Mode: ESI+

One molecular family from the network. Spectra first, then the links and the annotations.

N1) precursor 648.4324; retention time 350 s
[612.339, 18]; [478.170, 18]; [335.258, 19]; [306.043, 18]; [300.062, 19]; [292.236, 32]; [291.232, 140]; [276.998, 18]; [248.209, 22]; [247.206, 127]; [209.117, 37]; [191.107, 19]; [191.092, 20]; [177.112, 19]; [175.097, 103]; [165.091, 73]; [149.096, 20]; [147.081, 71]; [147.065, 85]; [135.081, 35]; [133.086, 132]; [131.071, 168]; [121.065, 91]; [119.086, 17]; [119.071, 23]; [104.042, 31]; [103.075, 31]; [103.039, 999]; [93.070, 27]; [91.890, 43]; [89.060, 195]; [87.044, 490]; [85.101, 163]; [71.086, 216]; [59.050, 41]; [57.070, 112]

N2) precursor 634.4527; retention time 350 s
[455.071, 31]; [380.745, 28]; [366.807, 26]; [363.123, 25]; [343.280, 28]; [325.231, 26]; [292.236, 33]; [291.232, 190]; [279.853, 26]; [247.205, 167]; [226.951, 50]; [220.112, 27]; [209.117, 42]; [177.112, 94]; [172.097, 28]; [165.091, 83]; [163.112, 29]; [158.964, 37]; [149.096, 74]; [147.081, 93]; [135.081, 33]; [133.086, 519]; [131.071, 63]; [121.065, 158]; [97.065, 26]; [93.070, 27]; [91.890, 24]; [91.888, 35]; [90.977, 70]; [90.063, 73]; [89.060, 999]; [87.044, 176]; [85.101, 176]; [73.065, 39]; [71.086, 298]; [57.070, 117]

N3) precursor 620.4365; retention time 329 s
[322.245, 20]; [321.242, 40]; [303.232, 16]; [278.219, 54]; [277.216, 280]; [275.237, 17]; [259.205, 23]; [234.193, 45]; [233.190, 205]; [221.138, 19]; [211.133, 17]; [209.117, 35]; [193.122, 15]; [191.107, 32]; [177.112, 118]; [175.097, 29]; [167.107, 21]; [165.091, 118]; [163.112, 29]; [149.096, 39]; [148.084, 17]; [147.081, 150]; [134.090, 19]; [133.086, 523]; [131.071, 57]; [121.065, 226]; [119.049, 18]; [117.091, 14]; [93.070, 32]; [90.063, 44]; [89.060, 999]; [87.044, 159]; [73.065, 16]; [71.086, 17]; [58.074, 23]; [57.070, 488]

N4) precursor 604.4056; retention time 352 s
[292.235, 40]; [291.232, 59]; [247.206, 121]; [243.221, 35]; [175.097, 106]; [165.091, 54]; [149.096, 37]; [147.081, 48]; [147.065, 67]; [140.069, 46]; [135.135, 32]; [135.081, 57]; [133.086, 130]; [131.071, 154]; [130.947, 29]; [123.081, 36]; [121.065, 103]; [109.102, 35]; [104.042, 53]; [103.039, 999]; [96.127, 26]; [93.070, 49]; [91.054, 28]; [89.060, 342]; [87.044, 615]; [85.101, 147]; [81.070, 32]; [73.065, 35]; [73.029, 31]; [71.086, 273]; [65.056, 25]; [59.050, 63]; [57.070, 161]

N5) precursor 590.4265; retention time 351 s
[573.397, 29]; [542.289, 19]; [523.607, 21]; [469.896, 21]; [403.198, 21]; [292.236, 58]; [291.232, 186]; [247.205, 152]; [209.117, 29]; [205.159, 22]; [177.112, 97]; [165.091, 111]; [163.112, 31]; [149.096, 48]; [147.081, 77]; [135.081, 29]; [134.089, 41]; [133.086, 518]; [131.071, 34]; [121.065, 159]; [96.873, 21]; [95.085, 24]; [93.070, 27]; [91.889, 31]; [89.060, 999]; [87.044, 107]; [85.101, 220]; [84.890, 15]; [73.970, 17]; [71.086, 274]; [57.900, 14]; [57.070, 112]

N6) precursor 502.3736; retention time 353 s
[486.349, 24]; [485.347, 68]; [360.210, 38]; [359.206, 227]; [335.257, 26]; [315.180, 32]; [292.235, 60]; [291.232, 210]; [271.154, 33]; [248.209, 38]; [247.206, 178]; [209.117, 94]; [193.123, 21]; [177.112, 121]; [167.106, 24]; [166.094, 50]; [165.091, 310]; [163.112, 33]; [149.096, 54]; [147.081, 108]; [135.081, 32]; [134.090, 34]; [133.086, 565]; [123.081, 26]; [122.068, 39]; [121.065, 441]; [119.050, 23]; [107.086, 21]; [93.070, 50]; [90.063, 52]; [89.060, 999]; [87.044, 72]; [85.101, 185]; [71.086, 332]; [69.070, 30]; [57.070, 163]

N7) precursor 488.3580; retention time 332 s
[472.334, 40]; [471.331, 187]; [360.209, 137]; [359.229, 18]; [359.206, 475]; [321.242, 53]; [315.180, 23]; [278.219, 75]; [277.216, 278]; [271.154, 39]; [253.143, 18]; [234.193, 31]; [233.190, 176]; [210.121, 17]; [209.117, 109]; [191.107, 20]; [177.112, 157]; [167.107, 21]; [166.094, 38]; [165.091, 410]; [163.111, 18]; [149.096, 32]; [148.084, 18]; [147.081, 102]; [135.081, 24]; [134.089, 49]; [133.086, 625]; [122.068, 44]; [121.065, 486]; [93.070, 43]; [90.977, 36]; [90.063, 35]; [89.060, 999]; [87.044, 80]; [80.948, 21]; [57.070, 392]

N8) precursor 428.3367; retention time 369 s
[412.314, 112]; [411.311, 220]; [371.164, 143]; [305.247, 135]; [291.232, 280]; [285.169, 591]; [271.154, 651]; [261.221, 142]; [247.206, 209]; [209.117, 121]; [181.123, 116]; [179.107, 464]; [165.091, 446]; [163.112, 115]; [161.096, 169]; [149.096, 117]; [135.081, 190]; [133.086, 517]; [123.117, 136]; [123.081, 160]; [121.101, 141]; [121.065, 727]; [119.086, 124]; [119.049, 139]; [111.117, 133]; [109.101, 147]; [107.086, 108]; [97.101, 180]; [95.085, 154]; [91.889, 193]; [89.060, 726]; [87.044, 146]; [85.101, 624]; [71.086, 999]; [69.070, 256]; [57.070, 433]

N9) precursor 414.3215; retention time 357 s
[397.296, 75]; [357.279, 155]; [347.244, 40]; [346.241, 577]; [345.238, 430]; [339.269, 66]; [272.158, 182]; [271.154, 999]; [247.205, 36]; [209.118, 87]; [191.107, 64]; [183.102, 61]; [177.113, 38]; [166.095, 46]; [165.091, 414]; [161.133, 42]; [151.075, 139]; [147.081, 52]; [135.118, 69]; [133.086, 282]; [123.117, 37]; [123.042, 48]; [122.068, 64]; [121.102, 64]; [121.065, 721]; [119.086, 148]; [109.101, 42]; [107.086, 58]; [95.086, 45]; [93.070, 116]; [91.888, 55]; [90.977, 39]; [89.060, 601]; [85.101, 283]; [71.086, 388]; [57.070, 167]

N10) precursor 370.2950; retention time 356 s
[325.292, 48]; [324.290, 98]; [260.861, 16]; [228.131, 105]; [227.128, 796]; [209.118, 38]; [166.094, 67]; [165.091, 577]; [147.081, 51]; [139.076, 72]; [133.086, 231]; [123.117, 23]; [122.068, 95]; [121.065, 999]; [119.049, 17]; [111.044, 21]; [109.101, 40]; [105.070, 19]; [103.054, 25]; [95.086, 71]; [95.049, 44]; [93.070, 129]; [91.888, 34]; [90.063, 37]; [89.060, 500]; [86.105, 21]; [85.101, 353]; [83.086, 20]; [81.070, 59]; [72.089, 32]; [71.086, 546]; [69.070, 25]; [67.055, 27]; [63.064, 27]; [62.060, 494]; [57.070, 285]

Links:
N5 to N2: +44.026, +C2H4O
N2 to N1: +13.980, +O -H2
N4 to N2: +30.047, +C2H6
N6 to N5: +88.053, +C4H8O2
N7 to N6: +14.016, +CH2
N8 to N6: +74.037, +C3H6O2
N10 to N6: +132.079, +C6H12O3
N9 to N6: +88.052, +C4H8O2
N7 to N3: +132.078, +C6H12O3

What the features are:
N2: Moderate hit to Nonoxynol-9, C(COCCOCCOc1ccc(CCCCCCCCC)cc1)OCCOCCOCCOCCOCCOCCO; C33H60O10 as [M+NH4]+. The formula is firmer than the structure.
N5: Likely formula C31H56O9 ([M+NH4]+, ion C31H60NO9+).
N1: Level 3: related to the [M+NH4]+ ion of Nonoxynol-9, CCCCCCCCCc1ccc(OCCOCCOCCOCCOCCOCCOCCOCCOCCO)cc1, with +O -H2 (+13.9793 Da). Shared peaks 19, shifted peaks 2. So [M+NH4]+ of C33H58O11. Treat the relationship as a lead only.
N4: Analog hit: Nonoxynol-9 | CCCCCCCCCc1ccc(OCCOCCOCCOCCOCCOCCOCCOCCOCCO)cc1 | [M+NH4]+ | delta -30.0470 | -C2H6. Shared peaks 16, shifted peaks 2. Ion C31H58NO10+, neutral C31H54O10. The link is tentative.
N6: Ion formula C27H52NO7+; adduct and structure open. (p = 1.00)
N7: Ion formula C26H50NO7+; adduct and structure open. (p = 1.00)
N8: Ion formula C24H46NO5+; adduct and structure open.
N10: Ion formula C21H40NO4+; adduct and structure open. Likely class: Phenol ethers. (p = 1.00)
N9: Likely formula C23H40O5 ([M+NH4]+, ion C23H44NO5+).
N3: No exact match. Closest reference: Nonoxynol-9, CCCCCCCCCc1ccc(OCCOCCOCCOCCOCCOCCOCCOCCOCCO)cc1 ([M+NH4]+ 634.4525), shifted by -14.0157 (-CH2). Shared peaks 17, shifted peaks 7. Ion C32H62NO10+, neutral C32H58O10. Suggests one CH2 fewer (demethylated form or lower homolog). The formula is firmer than the structure.
